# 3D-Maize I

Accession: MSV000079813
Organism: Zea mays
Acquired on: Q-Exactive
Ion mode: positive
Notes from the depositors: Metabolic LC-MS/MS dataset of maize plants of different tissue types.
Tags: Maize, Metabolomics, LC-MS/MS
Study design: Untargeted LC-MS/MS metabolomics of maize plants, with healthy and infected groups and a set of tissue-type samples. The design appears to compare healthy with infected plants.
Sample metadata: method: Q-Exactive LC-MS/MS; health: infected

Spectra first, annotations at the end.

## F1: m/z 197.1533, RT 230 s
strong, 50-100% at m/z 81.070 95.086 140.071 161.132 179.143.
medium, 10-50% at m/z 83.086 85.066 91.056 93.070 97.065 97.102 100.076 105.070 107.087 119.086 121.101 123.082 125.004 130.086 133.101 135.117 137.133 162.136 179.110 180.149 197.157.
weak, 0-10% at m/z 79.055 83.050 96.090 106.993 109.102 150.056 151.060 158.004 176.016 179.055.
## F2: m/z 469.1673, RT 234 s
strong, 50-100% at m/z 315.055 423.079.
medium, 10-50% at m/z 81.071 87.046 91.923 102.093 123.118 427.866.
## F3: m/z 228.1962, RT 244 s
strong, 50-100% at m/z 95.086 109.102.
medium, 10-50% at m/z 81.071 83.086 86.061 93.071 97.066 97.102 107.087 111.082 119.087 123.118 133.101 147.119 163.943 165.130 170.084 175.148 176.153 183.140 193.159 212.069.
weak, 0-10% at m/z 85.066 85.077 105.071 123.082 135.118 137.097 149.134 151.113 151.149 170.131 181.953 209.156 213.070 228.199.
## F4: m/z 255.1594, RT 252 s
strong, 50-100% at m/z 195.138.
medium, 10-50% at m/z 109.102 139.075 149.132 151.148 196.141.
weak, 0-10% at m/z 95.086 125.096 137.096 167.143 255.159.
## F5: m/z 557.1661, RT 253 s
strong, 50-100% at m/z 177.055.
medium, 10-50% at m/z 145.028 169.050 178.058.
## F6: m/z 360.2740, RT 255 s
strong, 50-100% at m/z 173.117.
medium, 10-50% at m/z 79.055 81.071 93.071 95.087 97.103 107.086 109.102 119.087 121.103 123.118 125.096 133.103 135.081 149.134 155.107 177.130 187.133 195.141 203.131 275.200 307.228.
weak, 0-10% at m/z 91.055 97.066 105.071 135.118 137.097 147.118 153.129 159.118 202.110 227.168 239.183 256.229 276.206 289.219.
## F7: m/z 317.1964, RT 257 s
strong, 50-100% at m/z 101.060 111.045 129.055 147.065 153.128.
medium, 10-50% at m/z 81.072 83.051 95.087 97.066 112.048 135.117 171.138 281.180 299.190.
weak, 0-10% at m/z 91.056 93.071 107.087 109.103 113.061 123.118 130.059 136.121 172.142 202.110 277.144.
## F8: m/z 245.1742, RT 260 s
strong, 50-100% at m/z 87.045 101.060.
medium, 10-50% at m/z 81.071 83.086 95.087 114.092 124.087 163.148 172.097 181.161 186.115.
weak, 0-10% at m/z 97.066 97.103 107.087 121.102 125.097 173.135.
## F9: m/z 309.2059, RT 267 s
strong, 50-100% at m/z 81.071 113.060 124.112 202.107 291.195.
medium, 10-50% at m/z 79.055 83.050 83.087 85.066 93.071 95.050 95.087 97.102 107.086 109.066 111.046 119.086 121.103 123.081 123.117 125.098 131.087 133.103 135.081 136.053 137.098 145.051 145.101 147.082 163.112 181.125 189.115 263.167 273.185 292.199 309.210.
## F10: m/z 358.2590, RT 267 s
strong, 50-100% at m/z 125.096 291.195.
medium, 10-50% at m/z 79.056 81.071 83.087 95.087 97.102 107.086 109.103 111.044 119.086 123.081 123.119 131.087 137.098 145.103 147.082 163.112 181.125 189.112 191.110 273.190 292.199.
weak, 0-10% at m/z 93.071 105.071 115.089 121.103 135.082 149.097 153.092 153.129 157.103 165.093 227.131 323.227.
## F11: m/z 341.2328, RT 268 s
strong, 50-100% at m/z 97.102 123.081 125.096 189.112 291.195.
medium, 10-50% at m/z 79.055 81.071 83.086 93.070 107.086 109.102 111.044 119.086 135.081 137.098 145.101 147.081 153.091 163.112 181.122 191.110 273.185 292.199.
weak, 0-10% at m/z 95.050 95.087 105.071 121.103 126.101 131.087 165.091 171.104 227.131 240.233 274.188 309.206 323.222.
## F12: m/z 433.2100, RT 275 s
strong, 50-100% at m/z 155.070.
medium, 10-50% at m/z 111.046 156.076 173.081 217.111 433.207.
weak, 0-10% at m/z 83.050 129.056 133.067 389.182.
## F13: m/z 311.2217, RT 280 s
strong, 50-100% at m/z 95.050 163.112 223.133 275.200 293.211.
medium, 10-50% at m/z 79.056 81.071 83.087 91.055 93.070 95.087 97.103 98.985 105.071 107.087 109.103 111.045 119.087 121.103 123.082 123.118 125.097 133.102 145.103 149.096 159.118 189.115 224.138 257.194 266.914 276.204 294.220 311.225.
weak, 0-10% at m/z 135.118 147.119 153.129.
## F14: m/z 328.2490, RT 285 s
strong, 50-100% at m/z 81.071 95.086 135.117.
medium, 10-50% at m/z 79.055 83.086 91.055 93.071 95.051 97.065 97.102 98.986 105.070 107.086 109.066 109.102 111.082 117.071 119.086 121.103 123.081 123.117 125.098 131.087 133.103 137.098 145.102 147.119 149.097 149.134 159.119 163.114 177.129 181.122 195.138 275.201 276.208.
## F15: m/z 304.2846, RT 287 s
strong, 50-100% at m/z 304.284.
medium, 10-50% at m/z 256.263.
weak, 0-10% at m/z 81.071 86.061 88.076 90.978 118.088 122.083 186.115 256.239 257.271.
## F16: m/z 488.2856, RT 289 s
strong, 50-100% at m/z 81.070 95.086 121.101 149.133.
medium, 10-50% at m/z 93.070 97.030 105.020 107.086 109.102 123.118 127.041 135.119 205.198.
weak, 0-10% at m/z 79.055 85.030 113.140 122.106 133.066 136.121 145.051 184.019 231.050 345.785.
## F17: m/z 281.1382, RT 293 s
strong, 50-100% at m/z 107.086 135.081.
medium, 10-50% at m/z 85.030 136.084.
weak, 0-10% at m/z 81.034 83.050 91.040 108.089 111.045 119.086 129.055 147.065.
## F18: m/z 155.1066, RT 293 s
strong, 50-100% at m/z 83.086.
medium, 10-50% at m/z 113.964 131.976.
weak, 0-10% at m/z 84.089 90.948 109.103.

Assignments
F1 (197.1533): Ion formula C12H21O2+; adduct and structure open. (p = 1.00).
Peak assignments: 179.143 C12H19O+ loss of H2O; 161.132 C12H17+ loss of 2 H2O; 137.133 C10H17+ loss of C2H4O2; 135.117 C10H15+ loss of C2H6O2; 133.101 C10H13+ loss of C2H8O2; 121.101 C9H13+ loss of C3H8O2; 119.086 C9H11+ loss of C3H10O2; 109.102 C8H13+ loss of C4H8O2; 105.070 C8H9+ loss of C4H12O2; 97.102 C7H13+; 97.065 C6H9O+; 95.086 C7H11+; 93.070 C7H9+; 83.086 C6H11+; 83.050 C5H7O+; 81.070 C6H9+; 79.055 C6H7+
F2 (469.1673): Not annotated.
F3 (228.1962): Ion formula C13H26NO2+; adduct and structure open. Likely class: Fatty Acyls. (p = 1.00).
Peak assignments: 228.199 C13H26NO2+ precursor; 193.159 C13H21O+ loss of H2O + NH3; 175.148 C13H19+ loss of 2 H2O + NH3; 151.149 C11H19+ loss of C2H7NO2; 135.118 C10H15+ loss of C3H11NO2; 133.101 C10H13+ loss of C3H13NO2; 123.118 C9H15+; 123.082 C8H11O+; 109.102 C8H13+; 105.071 C8H9+; 97.102 C7H13+; 95.086 C7H11+; 93.071 C7H9+; 83.086 C6H11+; 81.071 C6H9+
F4 (255.1594): Ion formula C14H23O4+; adduct and structure open.
Peak assignments: 255.159 C14H23O4+ precursor; 195.138 C12H19O2+ loss of C2H4O2; 167.143 C11H19O+ loss of C3H4O3; 151.148 C11H19+; 149.132 C11H17+; 139.075 C8H11O2+; 137.096 C9H13O+; 125.096 C8H13O+; 109.102 C8H13+; 95.086 C7H11+
F5 (557.1661): Ion formula C28H29O12+; adduct and structure open.
Peak assignments: 177.055 C10H9O3+; 169.050 C8H9O4+; 145.028 C9H5O2+
F6 (360.2740): C19H38NO5+; most likely C19H34O5 as [M+NH4]+. No structure assigned. (p = 0.98).
Peak assignments: 307.228 C19H31O3+ loss of 2 H2O + NH3; 275.200 C18H27O2+ loss of CH11NO3; 187.133 C10H19O3+; 173.117 C9H17O3+; 155.107 C9H15O2+; 147.118 C11H15+; 137.097 C9H13O+; 135.118 C10H15+; 135.081 C9H11O+; 125.096 C8H13O+; 123.118 C9H15+; 109.102 C8H13+; 107.086 C8H11+; 97.066 C6H9O+; 91.055 C7H7+; 81.071 C6H9+; 79.055 C6H7+
F7 (317.1964): C16H29O6+; most likely C16H28O6 as [M+H]+. No structure assigned.
Peak assignments: 171.138 C10H19O2+; 153.128 C10H17O+; 147.065 C6H11O4+; 135.117 C10H15+; 129.055 C6H9O3+; 111.045 C6H7O2+; 101.060 C5H9O2+; 93.071 C7H9+
F8 (245.1742): Ion formula C13H25O4+; adduct and structure open. Another ion of the same compound would help confirm this.
Peak assignments: 163.148 C12H19+ loss of CH6O4; 125.097 C8H13O+; 121.102 C9H13+; 101.060 C5H9O2+; 87.045 C4H7O2+; 83.086 C6H11+
F9 (309.2059): Ion formula C18H29O4+; adduct and structure open. (p = 0.99).
Peak assignments: 309.210 C18H29O4+ precursor; 291.195 C18H27O3+ loss of H2O; 273.185 C18H25O2+ loss of 2 H2O; 163.112 C11H15O+; 145.101 C11H13+; 136.053 C8H8O2+•; 135.081 C9H11O+; 123.117 C9H15+; 123.081 C8H11O+; 119.086 C9H11+; 113.060 C6H9O2+; 107.086 C8H11+; 97.102 C7H13+; 95.050 C6H7O+; 83.050 C5H7O+; 81.071 C6H9+; 79.055 C6H7+
F10 (358.2590): C19H36NO5+; most likely C19H32O5 as [M+NH4]+. No structure assigned.
Peak assignments: 291.195 C18H27O3+ loss of CH9NO2; 189.112 C9H17O4+; 163.112 C11H15O+; 157.103 C12H13+; 153.129 C10H17O+; 149.097 C10H13O+; 135.082 C9H11O+; 125.096 C8H13O+; 123.081 C8H11O+; 119.086 C9H11+; 111.044 C6H7O2+; 107.086 C8H11+; 105.071 C8H9+; 97.102 C7H13+; 81.071 C6H9+
F11 (341.2328): Ion formula C19H33O5+; adduct and structure open. (p = 0.99).
Peak assignments: 323.222 C19H31O4+ loss of H2O; 309.206 C18H29O4+ loss of CH4O; 291.195 C18H27O3+ loss of CH6O2; 273.185 C18H25O2+ loss of CH8O3; 189.112 C9H17O4+; 181.122 C11H17O2+; 165.091 C10H13O2+; 163.112 C11H15O+; 153.091 C9H13O2+; 147.081 C10H11O+; 145.101 C11H13+; 135.081 C9H11O+; 125.096 C8H13O+; 123.081 C8H11O+; 119.086 C9H11+; 111.044 C6H7O2+; 109.102 C8H13+; 107.086 C8H11+; 97.102 C7H13+; 95.050 C6H7O+; 93.070 C7H9+; 83.086 C6H11+; 81.071 C6H9+; 79.055 C6H7+
F12 (433.2100): Unassigned.
F13 (311.2217): Ion formula C18H31O4+; adduct and structure open.
Peak assignments: 311.225 C18H31O4+ precursor; 294.220 C18H30O3+•; 293.211 C18H29O3+ loss of H2O; 275.200 C18H27O2+ loss of 2 H2O; 223.133 C13H19O3+ loss of C5H12O; 163.112 C11H15O+; 159.118 C12H15+; 149.096 C10H13O+; 135.118 C10H15+; 133.102 C10H13+; 125.097 C8H13O+; 123.082 C8H11O+; 95.050 C6H7O+; 93.070 C7H9+; 91.055 C7H7+; 81.071 C6H9+
F14 (328.2490): C18H34NO4+; most likely C18H30O4 as [M+NH4]+. No structure assigned.
Peak assignments: 276.208 C18H28O2+•; 275.201 C18H27O2+ loss of 2 H2O + NH3; 195.138 C12H19O2+; 181.122 C11H17O2+; 149.097 C10H13O+; 145.102 C11H13+; 135.117 C10H15+; 123.117 C9H15+; 123.081 C8H11O+; 119.086 C9H11+; 109.102 C8H13+; 109.066 C7H9O+; 107.086 C8H11+; 105.070 C8H9+; 97.102 C7H13+; 97.065 C6H9O+; 95.086 C7H11+; 93.071 C7H9+; 91.055 C7H7+; 83.086 C6H11+; 81.071 C6H9+; 79.055 C6H7+
F15 (304.2846): Ion formula C17H38NO3+; adduct and structure open.
Peak assignments: 304.284 C17H38NO3+ precursor; 256.263 C16H34NO+ loss of CH4O2; 88.076 C4H10NO+
F16 (488.2856): C24H42NO9+; most likely C24H38O9 as [M+NH4]+. No structure assigned.
Peak assignments: 231.050 C9H11O7+; 149.133 C11H17+; 133.066 C9H9O+; 121.101 C9H13+; 109.102 C8H13+; 107.086 C8H11+; 95.086 C7H11+; 93.070 C7H9+; 85.030 C4H5O2+; 81.070 C6H9+
Structure candidates for C24H38O9 [M+NH4]+, most likely first: CC(C)=CCCC(C)=CCCC(C)=CCOC1OC(COC(=O)CC(=O)O)C(O)C(O)C1O (in silico), p=11%; C=CC(C)(CCC=C(C)CCC=C(C)C)OC1OC(COC(=O)CC(=O)O)C(O)C(O)C1O (in silico), p=4%; something else, p=85%
F17 (281.1382): Ion formula C15H21O5+; adduct and structure open.
Peak assignments: 147.065 C6H11O4+; 135.081 C9H11O+; 129.055 C6H9O3+; 119.086 C9H11+; 111.045 C6H7O2+; 107.086 C8H11+; 83.050 C5H7O+; 81.034 C5H5O+
Structure candidates for C15H22O6 [M+H-H2O]+, most likely first: Cc1ccc(C2OC(CO)C(O)C(C(O)CO)O2)cc1C, p=9%; Cc1ccc(C2OCC(O)C(C(O)C(O)CO)O2)c(C)c1, p=5%; something else, p=86%
F18 (155.1066): Ion formula C9H15O2+; adduct and structure open. (p = 0.97).
Peak assignments: 83.086 C6H11+ loss of C3H4O2
Structure candidates for C9H14O2 [M+H]+, most likely first: [(E)-hex-3-enyl] prop-2-enoate, C=CC(=O)OCCC=CCC, p=21%; something else, p=79%
